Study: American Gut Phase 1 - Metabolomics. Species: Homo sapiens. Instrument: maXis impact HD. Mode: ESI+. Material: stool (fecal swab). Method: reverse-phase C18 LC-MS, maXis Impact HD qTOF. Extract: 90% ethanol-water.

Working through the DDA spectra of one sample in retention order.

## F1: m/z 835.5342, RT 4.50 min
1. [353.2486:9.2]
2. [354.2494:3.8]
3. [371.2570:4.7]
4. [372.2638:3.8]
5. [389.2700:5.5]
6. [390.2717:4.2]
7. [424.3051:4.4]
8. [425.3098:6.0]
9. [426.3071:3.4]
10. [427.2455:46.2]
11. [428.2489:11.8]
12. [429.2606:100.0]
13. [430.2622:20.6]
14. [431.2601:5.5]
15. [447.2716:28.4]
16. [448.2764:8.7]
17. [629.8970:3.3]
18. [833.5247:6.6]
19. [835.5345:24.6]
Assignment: The ion is C48H76NaO10+. Class: Steroids and steroid derivatives.
Fragment ions: 371.2570 = C24H35O3+; 425.3098 = C21H45O8+; 429.2606 = C24H38NaO5+; 431.2601 = C20H40NaO8+; 835.5345 = precursor

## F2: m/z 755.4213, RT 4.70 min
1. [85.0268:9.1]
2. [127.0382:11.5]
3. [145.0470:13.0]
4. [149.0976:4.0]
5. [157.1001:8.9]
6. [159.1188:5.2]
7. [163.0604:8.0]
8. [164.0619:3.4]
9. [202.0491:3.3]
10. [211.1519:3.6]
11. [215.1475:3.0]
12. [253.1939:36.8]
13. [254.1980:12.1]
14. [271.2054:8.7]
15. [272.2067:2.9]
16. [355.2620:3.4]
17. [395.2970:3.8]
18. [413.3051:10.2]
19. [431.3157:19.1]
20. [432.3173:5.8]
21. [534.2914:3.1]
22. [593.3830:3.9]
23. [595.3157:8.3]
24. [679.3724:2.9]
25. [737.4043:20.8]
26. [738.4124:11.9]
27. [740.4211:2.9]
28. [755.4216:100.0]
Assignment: The ion is C39H63O14+. Class: Steroids and steroid derivatives.
Ranked candidates for C39H62O14 [M+H]+: CC1COC2(OC3CC4C5CC=C6CC(O)CCC6(C)C5CCC4(C)C3C2C)C(OC2OC(COC3OC(CO)C(O)C(O)C3O)C(O)C(O)C2O)C1, p=4%; CC1C2C(CC3C4CC=C5CC(OC6OC(CO)C(O)C(O)C6O)CCC5(C)C4CCC32C)OC12CCC(C)(COC1OC(CO)C(O)C(O)C1O)O2, p=4%; CC1CCC2(OC1)OC1CC3C4CC=C5CC(OC6OC(CO)C(O)C(O)C6O)CCC5(C)C4CCC3(C)C1C2COC1OC(CO)C(O)C(O)C1O, p=3%; CC1=C(CCC(C)COC2OC(CO)C(O)C(O)C2O)OC2CC3C4CC=C5CC(OC6OC(CO)C(O)C(O)C6O)CC(O)C5(C)C4CCC3(C)C12, p=3%; none of these, p=86%
Fragment ions: 127.0382 = C6H7O3+; 157.1001 = C12H13+; 163.0604 = C6H11O5+; 253.1939 = C19H25+; 271.2054 = C19H27O+; 355.2620 = C24H35O2+; 413.3051 = C27H41O3+; 431.3157 = C27H43O4+; 593.3830 = C37H53O6+; 755.4216 = precursor

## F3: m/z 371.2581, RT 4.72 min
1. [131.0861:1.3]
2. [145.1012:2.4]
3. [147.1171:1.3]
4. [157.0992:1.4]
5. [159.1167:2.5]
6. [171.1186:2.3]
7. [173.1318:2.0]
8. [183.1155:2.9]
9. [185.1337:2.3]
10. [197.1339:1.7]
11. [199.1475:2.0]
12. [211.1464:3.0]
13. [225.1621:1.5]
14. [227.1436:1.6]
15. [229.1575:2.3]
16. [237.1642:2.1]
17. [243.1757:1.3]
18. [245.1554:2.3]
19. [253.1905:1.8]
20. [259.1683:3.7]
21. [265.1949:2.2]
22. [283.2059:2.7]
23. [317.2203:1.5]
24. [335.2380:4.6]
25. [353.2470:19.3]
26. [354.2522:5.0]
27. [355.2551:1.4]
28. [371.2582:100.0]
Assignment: The ion is C24H35O3+.
Fragment ions: 131.0861 = C10H11+; 145.1012 = C11H13+; 147.1171 = C11H15+; 159.1167 = C12H15+; 173.1318 = C13H17+; 183.1155 = C14H15+; 199.1475 = C15H19+; 229.1575 = C16H21O+; 237.1642 = C18H21+; 259.1683 = C17H23O2+; 265.1949 = C20H25+; 283.2059 = C20H27O+; 353.2470 = C24H33O2+; 371.2582 = precursor

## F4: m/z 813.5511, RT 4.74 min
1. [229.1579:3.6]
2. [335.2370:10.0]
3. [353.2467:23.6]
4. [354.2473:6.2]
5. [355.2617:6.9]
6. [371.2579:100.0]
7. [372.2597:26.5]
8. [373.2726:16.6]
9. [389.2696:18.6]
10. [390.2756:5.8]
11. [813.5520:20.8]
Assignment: The ion is C48H77O10+. Class: Steroids and steroid derivatives.
Ranked candidates for C24H38O5 [2M+H]+: 3-Dehydrocholic acid, CC(CCC(=O)O)C1CCC2C3C(O)CC4CC(=O)CCC4(C)C3CC(O)C12C, p=30%; none of these, p=70%
Fragment ions: 335.2370 = C24H31O+; 353.2467 = C24H33O2+; 355.2617 = C24H35O2+; 371.2579 = C24H35O3+; 373.2726 = C24H37O3+; 813.5520 = precursor

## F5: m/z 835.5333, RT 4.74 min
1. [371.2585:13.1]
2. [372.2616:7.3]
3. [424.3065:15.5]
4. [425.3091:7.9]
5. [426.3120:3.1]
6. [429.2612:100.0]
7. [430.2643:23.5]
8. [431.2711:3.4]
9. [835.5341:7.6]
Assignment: The ion is C48H76NaO10+. Class: Steroids and steroid derivatives.
Fragment ions: 371.2585 = C24H35O3+; 425.3091 = C21H45O8+; 835.5341 = precursor

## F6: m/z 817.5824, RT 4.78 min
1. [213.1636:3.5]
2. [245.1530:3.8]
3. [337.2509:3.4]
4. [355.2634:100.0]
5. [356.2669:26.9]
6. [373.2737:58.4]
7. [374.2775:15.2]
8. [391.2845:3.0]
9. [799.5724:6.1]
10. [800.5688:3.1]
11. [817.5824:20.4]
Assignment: The ion is C48H81O10+. Class: Steroids and steroid derivatives.
Fragment ions: 355.2634 = C24H35O2+; 373.2737 = C24H37O3+; 799.5724 = C48H79O9+; 817.5824 = precursor

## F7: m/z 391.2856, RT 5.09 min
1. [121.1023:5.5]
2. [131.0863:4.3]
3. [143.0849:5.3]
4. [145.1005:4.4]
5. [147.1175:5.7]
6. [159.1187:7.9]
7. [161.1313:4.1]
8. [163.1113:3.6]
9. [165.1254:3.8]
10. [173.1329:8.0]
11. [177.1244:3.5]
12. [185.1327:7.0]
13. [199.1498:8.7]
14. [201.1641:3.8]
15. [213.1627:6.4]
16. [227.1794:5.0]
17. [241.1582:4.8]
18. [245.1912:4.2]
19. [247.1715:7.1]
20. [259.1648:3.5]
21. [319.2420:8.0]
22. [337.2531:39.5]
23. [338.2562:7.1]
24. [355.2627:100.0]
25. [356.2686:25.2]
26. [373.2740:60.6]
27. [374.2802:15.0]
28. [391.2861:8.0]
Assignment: The ion is C24H39O4+. Class: Steroids and steroid derivatives. Possibly formed in the source.
Fragment ions: 143.0849 = C11H11+; 145.1005 = C11H13+; 161.1313 = C12H17+; 173.1329 = C13H17+; 185.1327 = C14H17+; 213.1627 = C16H21+; 227.1794 = C17H23+; 319.2420 = C24H31+; 337.2531 = C24H33O+; 355.2627 = C24H35O2+; 373.2740 = C24H37O3+; 391.2861 = precursor

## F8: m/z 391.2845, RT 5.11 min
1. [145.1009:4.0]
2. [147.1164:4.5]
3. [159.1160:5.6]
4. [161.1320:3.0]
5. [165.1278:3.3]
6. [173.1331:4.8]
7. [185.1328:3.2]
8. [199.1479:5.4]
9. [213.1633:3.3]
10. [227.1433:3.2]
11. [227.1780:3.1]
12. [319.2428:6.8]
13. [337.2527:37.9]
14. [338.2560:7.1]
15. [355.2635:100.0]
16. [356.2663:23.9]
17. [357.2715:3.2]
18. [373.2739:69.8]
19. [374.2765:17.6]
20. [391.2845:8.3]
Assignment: The ion is C24H39O4+. Class: Steroids and steroid derivatives. Possibly formed in the source.
Fragment ions: 147.1164 = C11H15+; 159.1160 = C12H15+; 173.1331 = C13H17+; 199.1479 = C15H19+; 337.2527 = C24H33O+; 355.2635 = C24H35O2+; 373.2739 = C24H37O3+; 391.2845 = precursor

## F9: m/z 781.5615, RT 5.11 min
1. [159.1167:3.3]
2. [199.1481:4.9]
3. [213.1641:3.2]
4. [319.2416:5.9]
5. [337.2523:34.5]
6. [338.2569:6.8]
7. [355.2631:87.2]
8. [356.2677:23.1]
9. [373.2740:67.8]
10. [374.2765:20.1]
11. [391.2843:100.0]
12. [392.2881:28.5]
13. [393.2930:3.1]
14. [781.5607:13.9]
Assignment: The ion is C48H77O8+.
Fragment ions: 199.1481 = C15H19+; 319.2416 = C24H31+; 337.2523 = C24H33O+; 355.2631 = C24H35O2+; 373.2740 = C24H37O3+; 391.2843 = C24H39O4+; 781.5607 = precursor

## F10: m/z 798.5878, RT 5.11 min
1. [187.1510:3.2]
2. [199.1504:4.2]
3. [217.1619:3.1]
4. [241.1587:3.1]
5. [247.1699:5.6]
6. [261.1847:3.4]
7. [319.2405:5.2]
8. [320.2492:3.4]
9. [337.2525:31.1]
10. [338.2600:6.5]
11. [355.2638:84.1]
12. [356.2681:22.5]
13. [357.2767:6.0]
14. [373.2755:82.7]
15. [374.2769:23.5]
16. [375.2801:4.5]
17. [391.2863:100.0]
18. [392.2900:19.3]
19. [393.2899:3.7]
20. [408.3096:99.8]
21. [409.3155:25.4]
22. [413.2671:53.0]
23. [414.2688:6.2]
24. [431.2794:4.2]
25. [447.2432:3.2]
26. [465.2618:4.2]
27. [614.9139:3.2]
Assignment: The ion is C48H80NO8+. This ion alone may not settle the call.
Fragment ions: 319.2405 = C24H31+; 337.2525 = C24H33O+; 355.2638 = C24H35O2+; 357.2767 = C24H37O2+; 373.2755 = C27H35N+•; 391.2863 = C27H37NO+•; 408.3096 = C24H42NO4+; 413.2671 = C26H37O4+; 431.2794 = C26H39O5+

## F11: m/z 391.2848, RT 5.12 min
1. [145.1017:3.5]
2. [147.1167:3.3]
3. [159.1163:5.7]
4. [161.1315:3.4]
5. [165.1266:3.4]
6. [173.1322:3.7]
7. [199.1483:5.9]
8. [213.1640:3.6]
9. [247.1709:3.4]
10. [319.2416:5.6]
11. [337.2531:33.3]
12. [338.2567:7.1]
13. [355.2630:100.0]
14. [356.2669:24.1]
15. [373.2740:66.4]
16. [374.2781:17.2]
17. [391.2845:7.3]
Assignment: The ion is C24H39O4+. Class: Steroids and steroid derivatives. Possibly formed in the source.
Fragment ions: 159.1163 = C12H15+; 199.1483 = C15H19+; 319.2416 = C24H31+; 337.2531 = C24H33O+; 355.2630 = C24H35O2+; 373.2740 = C24H37O3+; 391.2845 = precursor

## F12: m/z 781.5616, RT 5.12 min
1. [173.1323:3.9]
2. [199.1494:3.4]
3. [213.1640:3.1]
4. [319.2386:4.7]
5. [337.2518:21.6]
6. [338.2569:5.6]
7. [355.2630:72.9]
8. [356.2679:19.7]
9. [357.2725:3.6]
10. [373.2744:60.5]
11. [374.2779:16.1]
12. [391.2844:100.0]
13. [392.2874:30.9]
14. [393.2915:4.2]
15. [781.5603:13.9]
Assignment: The ion is C48H77O8+. Class: Steroids and steroid derivatives.
Fragment ions: 337.2518 = C24H33O+; 355.2630 = C24H35O2+; 373.2744 = C24H37O3+; 391.2844 = C24H39O4+; 781.5603 = precursor

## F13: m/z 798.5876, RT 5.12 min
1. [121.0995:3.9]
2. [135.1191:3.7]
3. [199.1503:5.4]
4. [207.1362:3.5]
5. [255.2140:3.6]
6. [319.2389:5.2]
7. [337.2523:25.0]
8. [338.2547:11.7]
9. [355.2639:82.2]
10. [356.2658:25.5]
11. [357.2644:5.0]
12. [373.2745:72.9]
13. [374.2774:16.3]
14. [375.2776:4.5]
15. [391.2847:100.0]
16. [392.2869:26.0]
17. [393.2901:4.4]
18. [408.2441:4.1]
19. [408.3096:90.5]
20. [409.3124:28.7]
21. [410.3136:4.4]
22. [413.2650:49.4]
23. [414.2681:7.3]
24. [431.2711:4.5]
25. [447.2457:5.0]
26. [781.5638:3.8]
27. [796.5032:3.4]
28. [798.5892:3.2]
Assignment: The ion is C48H80NO8+. This ion alone may not settle the call.
Fragment ions: 337.2523 = C24H33O+; 373.2745 = C27H35N+•; 391.2847 = C24H39O4+; 408.3096 = C24H42NO4+; 431.2711 = C33H35+; 798.5892 = precursor

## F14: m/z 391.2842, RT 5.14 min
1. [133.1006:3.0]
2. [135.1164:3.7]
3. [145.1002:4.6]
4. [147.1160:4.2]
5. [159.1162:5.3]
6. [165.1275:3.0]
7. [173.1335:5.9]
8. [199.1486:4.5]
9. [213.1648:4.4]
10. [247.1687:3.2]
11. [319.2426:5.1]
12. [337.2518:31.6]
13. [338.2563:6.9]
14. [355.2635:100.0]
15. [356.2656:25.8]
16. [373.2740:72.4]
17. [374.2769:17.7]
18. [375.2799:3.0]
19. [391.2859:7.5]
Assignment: The ion is C24H39O4+. Class: Steroids and steroid derivatives. Possibly formed in the source.
Fragment ions: 145.1002 = C11H13+; 147.1160 = C11H15+; 159.1162 = C12H15+; 199.1486 = C15H19+; 319.2426 = C24H31+; 337.2518 = C24H33O+; 355.2635 = C24H35O2+; 373.2740 = C24H37O3+; 391.2859 = precursor

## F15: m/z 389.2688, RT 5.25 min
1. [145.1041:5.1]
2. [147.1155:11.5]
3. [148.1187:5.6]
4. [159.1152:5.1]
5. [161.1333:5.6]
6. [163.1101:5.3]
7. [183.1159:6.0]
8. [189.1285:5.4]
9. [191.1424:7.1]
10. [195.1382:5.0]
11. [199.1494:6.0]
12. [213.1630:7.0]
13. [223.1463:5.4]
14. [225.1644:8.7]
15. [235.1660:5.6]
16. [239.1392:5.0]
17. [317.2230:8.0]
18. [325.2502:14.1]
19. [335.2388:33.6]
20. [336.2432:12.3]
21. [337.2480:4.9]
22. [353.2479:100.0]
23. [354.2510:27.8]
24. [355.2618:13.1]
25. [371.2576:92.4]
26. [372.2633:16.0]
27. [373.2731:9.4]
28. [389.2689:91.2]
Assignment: The ion is C24H37O4+. Class: Steroids and steroid derivatives.
Ranked candidates: 3beta-Hydroxy-11-oxo-5beta-chol-8-en-24-oic Acid, CC(CCC(=O)O)C1CCC2C3=C(C(=O)CC21C)C1(C)CCC(O)CC1CC3 as [M+H]+, p=4%; 3,12-Diketocholanic acid, CC(CCC(=O)O)C1CCC2C3CCC4CC(=O)CCC4(C)C3CC(=O)C12C as [M+H]+, p=4%; 3beta,7alpha,12alpha-Trihydroxychol-5-en-24-oic Acid, CC(CCC(=O)O)C1CCC2C3C(O)C=C4CC(O)CCC4(C)C3CC(O)C12C as [M+H-H2O]+, p=3%; none of these, p=89%
Fragment ions: 147.1155 = C11H15+; 183.1159 = C14H15+; 191.1424 = C13H19O+; 195.1382 = C12H19O2+; 213.1630 = C16H21+; 353.2479 = C24H33O2+; 371.2576 = C24H35O3+; 389.2689 = precursor

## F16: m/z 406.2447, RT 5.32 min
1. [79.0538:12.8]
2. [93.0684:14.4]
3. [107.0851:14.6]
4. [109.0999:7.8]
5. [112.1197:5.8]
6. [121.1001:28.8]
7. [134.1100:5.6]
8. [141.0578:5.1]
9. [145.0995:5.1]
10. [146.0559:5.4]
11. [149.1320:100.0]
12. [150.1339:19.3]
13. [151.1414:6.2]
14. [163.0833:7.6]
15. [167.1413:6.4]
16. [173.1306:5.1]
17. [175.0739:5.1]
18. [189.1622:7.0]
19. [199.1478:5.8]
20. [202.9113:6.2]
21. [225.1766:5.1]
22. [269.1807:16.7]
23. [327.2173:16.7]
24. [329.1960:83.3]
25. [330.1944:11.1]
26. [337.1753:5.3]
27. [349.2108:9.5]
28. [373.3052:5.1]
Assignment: Ion C19H36NO8+, likely [M+NH4]+ of C19H32O8; structure open.
Fragment ions: 79.0538 = C6H7+; 107.0851 = C8H11+; 109.0999 = C8H13+; 121.1001 = C9H13+; 149.1320 = C11H17+; 199.1478 = C15H19+; 329.1960 = C17H29O6+

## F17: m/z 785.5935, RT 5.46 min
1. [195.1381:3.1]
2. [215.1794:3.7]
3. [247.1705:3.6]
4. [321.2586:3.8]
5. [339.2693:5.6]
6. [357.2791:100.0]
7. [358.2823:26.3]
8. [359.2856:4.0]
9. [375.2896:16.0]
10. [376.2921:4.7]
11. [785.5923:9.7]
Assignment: The ion is C48H81O8+. Class: Steroids and steroid derivatives.
Fragment ions: 357.2791 = C24H37O2+; 375.2896 = C24H39O3+; 785.5923 = precursor

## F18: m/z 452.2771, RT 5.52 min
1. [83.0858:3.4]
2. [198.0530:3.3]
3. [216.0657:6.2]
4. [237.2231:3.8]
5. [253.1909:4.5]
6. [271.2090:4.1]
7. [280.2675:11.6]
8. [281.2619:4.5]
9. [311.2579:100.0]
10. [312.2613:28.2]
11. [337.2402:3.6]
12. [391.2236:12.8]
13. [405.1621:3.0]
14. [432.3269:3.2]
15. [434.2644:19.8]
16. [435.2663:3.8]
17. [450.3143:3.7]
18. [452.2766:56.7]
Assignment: Level 3: LPE 16:1 | C21H42NO7P | [M+H]+. Double-bond position and branching are not determined.
Fragment ions: 311.2579 = C19H35O3+; 391.2236 = C19H36O6P+; 434.2644 = C21H41NO6P+; 452.2766 = precursor

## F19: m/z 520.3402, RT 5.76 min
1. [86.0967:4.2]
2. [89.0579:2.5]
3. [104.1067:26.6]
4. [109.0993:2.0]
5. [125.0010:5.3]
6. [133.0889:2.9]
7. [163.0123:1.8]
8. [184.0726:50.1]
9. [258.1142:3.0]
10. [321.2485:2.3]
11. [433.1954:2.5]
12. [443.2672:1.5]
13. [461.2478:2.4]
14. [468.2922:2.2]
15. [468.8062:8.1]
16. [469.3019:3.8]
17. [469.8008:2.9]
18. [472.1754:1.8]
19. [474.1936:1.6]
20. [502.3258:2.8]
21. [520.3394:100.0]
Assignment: lysophosphatidylcholine; LPC 18:2; C26H50NO7P; [M+H]+. The chain is known only by its carbons and double bonds.
Fragment ions: 86.0967 = C5H12N+; 104.1067 = C5H14NO+; 184.0726 = C5H15NO4P+; 502.3258 = C26H49NO6P+; 520.3394 = precursor

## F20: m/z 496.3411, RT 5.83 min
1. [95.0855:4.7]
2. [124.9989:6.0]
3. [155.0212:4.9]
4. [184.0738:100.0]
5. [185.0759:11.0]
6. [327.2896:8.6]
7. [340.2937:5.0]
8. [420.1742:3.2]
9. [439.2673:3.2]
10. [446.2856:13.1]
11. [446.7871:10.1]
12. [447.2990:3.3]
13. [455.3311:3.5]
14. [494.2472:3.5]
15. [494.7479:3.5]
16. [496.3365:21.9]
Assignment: The ion is C24H51NO7P+. Class: Glycerophospholipids.
Fragment ions: 95.0855 = C7H11+; 124.9989 = C2H6O4P+; 184.0738 = C5H15NO4P+; 327.2896 = C20H39O3+; 496.3365 = precursor

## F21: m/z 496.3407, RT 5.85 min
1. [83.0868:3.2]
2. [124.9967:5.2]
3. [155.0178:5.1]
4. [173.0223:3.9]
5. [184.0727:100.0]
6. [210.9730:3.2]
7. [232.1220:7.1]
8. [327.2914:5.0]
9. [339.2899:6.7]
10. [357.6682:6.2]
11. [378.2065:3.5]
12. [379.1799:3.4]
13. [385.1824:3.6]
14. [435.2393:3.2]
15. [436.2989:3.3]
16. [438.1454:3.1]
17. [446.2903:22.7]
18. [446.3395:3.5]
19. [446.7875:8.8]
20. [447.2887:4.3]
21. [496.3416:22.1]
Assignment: The ion is C24H51NO7P+. Class: Glycerophospholipids.
Fragment ions: 184.0727 = C5H15NO4P+; 339.2899 = C21H39O3+; 496.3416 = precursor

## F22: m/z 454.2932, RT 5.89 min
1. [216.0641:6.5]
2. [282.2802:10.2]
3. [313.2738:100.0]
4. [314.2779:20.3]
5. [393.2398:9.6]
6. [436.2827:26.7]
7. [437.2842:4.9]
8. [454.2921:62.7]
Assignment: LPE 16:0, C21H44NO7P, [M+H]+; lysophosphatidylethanolamine by its class-specific fragments.
Fragment ions: 313.2738 = C19H37O3+; 393.2398 = C19H38O6P+; 436.2827 = C21H43NO6P+; 454.2921 = precursor
